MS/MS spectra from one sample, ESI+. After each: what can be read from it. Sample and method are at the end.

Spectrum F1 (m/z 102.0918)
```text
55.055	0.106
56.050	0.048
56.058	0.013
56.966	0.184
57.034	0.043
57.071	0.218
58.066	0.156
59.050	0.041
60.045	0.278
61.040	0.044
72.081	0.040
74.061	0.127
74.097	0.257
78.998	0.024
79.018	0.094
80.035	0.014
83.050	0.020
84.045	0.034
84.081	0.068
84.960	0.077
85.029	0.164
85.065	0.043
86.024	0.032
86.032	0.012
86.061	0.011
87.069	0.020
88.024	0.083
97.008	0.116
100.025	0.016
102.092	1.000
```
Peaks explained: 74.097 C4H12N+, 60.045 C2H6NO+. Composition C5H12NO+; not identified further. (p = 1.00). RT 0.4 min.

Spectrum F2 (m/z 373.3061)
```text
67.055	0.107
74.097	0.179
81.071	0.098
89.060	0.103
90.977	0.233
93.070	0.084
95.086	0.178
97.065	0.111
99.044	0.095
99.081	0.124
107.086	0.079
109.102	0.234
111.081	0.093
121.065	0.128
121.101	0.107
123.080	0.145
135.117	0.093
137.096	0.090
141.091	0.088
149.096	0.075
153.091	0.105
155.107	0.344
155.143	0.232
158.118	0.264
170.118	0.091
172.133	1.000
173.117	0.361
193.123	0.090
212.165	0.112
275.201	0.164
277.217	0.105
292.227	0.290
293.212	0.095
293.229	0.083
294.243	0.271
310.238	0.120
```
Composition C20H41N2O4+; not identified further. This ion alone may not settle the call. (p = 0.96). RT 3.8 min.

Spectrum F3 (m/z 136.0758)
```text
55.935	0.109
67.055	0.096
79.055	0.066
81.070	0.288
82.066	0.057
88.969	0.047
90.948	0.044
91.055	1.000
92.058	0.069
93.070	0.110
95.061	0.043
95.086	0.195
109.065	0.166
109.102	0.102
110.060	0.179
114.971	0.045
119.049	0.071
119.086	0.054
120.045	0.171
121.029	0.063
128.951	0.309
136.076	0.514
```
Main product ions: 91.055 C7H7+, 81.070 C6H9+. Composition C8H10NO+; not identified further. (p = 1.00). RT 1.3 min.

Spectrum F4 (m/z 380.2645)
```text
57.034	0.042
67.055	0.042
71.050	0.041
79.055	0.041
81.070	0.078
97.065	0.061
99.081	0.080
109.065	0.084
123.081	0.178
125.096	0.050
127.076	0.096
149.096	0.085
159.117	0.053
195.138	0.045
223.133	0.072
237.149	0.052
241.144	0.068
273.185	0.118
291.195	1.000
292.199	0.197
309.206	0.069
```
Likely formula C18H34O7 ([M+NH4]+, ion C18H38NO7+). (p = 0.92). RT 3.1 min.

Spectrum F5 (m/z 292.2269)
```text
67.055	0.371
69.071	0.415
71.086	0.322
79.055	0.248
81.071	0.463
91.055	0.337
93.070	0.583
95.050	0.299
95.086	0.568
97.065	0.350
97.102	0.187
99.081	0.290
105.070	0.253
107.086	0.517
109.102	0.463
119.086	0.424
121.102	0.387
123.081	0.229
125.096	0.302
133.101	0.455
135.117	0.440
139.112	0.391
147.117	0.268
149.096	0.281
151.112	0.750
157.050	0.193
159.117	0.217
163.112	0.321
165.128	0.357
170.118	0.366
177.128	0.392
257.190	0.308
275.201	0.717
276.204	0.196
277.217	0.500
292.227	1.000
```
Fragments: 275.201 C18H27O2+, 151.112 C10H15O+, 93.070 C7H9+. Ion formula probably C18H30NO2+. (p = 0.89) May be an in-source fragment of F2. RT 3.7 min.

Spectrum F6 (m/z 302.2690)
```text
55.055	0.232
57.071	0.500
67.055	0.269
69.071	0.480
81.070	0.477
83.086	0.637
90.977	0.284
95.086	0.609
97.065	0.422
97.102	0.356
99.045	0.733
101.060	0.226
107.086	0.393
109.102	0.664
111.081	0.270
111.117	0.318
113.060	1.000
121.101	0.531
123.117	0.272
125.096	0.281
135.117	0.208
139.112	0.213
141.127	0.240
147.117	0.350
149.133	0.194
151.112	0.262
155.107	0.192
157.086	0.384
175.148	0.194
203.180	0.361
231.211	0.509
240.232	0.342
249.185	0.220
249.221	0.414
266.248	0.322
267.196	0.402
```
Main product ions: 113.060 C6H9O2+, 109.102 C8H13+, 99.045 C5H7O2+, 83.086 C6H11+. Ion formula probably C17H36NO3+. (p = 0.59). RT 4.3 min.

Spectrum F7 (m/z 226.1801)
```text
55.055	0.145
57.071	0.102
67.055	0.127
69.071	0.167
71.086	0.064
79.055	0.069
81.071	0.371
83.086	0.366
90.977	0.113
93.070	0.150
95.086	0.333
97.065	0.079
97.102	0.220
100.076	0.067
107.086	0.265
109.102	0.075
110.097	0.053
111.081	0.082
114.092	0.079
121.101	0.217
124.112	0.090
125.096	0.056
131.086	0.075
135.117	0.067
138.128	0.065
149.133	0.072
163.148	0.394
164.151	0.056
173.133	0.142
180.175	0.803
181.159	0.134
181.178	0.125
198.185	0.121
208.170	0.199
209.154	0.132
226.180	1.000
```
Assigned ions: 180.175 C12H22N+, 163.148 C12H19+. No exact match. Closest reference: FA 13:1;O2 ([M+H-H2O]+ 227.1642), shifted by -0.9840 (+HN -O). Ion formula C13H24NO2+. Most simply O replaced by NH (such as acid to amide), position undetermined. The formula is firmer than the structure. RT 3.8 min.

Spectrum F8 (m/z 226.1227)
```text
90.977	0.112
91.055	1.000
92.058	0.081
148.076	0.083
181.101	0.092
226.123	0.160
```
Fragments: 181.101 C14H13+, 91.055 C7H7+. Composition C15H16NO+; not identified further. (p = 1.00). RT 4.4 min.

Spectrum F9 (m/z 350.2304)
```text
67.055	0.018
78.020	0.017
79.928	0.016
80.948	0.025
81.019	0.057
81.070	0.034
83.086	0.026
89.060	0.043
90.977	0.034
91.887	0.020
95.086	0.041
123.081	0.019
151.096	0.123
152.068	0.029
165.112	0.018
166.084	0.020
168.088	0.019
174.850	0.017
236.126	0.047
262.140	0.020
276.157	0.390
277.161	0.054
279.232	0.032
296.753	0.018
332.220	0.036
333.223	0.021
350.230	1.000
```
Fragments: 332.220 C18H31NNaO3+, 276.157 C14H23NNaO3+, 236.126 C11H19NNaO3+, 151.096 C6H15O4+, 95.086 C7H11+, 81.019 CH5O4+. Likely formula C18H33NO4 ([M+Na]+, ion C18H33NNaO4+). (p = 0.92). RT 4.4 min.
Possible structures for C18H33NO4 [M+Na]+ (probability): 10-nitrooleic acid, CCCCCCCCC(=CCCCCCCCC(=O)O)[N+](=O)[O-] 0.08; 9-nitrooctadecenoic acid, CCCCCCCCC=C(CCCCCCCC(=O)O)[N+](=O)[O-] 0.07; not listed 0.85

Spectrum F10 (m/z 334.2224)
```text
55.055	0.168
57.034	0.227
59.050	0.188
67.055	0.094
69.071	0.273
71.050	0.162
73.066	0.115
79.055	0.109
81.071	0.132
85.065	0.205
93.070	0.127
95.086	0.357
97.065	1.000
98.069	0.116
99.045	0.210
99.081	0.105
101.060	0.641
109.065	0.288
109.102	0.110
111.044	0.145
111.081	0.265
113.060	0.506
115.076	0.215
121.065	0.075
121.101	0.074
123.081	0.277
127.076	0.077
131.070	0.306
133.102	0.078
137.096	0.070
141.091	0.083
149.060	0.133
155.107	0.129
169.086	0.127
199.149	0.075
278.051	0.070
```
Fragments: 113.060 C6H9O2+, 101.060 C5H9O2+, 97.065 C6H9O+. Likely formula C16H28O6 ([M+NH4]+, ion C16H32NO6+). (p = 0.93). RT 3.6 min.

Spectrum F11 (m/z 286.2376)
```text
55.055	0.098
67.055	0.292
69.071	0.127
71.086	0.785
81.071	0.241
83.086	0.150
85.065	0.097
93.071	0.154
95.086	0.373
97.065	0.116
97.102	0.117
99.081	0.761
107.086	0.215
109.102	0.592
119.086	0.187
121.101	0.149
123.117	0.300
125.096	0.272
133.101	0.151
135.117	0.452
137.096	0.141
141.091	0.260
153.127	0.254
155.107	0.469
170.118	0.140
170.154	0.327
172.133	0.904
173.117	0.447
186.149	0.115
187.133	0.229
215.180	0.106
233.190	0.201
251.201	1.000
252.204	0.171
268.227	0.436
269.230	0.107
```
Fragment formulas: 251.201 C16H27O2+, 172.133 C9H18NO2+, 155.107 C9H15O2+, 109.102 C8H13+, 99.081 C6H11O+, 71.086 C5H11+. Composition C16H32NO3+; not identified further. (p = 0.99). RT 4.0 min.

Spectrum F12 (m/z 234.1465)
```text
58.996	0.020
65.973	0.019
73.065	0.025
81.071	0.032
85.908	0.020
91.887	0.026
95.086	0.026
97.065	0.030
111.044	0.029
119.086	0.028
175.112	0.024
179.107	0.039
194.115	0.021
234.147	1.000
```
Composition C12H21NNaO2+; not identified further. This ion alone may not settle the call. (p = 0.98). RT 3.3 min.

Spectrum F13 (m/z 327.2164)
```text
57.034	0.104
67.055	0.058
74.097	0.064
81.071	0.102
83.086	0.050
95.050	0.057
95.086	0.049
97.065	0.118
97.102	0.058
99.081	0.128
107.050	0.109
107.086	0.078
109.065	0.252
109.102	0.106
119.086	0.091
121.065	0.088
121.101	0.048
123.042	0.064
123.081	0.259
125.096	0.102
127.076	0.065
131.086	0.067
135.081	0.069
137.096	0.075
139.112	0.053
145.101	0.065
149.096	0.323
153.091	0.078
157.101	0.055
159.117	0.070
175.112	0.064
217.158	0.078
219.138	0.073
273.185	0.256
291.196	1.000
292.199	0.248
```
Assigned ions: 291.196 C18H27O3+, 149.096 C10H13O+. Likely formula C18H30O5 ([M+H]+, ion C18H31O5+). (p = 0.83). RT 3.3 min.

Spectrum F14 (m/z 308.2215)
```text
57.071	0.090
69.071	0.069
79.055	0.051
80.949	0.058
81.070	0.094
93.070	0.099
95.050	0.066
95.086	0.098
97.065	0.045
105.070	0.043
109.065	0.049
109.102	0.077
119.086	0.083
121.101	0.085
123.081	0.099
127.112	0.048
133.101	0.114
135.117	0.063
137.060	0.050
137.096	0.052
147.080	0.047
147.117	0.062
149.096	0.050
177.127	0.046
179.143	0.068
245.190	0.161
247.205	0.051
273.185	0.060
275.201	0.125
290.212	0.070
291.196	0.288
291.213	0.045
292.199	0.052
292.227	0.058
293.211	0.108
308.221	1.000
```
Unassigned. RT 4.3 min.

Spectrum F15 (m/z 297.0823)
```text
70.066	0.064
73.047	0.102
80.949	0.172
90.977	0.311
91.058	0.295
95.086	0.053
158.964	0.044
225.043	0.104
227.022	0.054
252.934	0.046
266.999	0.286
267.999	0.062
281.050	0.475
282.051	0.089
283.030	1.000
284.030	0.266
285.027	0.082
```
Unknown. RT 0.2 min.

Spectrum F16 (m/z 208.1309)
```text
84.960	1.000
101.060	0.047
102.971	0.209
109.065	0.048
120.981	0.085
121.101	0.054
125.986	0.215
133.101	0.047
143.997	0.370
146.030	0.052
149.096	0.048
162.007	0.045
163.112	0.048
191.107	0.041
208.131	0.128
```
No confident match or formula. RT 3.1 min.

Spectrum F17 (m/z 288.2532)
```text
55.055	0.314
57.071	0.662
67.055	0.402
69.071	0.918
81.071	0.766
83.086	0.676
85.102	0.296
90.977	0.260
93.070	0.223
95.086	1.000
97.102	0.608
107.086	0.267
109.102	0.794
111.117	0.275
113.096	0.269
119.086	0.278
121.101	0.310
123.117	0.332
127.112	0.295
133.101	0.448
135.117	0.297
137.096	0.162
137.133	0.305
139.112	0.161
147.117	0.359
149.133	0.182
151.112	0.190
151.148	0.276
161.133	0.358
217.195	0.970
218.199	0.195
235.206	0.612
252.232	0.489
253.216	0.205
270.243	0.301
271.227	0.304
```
Assigned ions: 217.195 C16H25+, 109.102 C8H13+, 95.086 C7H11+, 83.086 C6H11+, 81.071 C6H9+, 69.071 C5H9+. Composition C16H34NO3+; not identified further. (p = 0.99). RT 4.0 min.

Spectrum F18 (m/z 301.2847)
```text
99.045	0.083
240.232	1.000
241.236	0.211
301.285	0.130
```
Main product ions: 240.232 C15H30NO+, 99.045 C5H7O2+. Composition C17H37N2O2+; not identified further. (p = 1.00). RT 4.2 min.
Possible structures for C17H36N2O2 [M+H]+ (probability): lauramidopropyl dimethylamine oxide, CCCCCCCCCCCC(=O)NCCC[N+](C)(C)[O-] 0.24; not listed 0.76

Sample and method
Mass spectrometer: Q Exactive
Study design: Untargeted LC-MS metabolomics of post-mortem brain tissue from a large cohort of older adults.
Run type: blank
Project: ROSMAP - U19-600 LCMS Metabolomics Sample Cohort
Tags: brain
Accession: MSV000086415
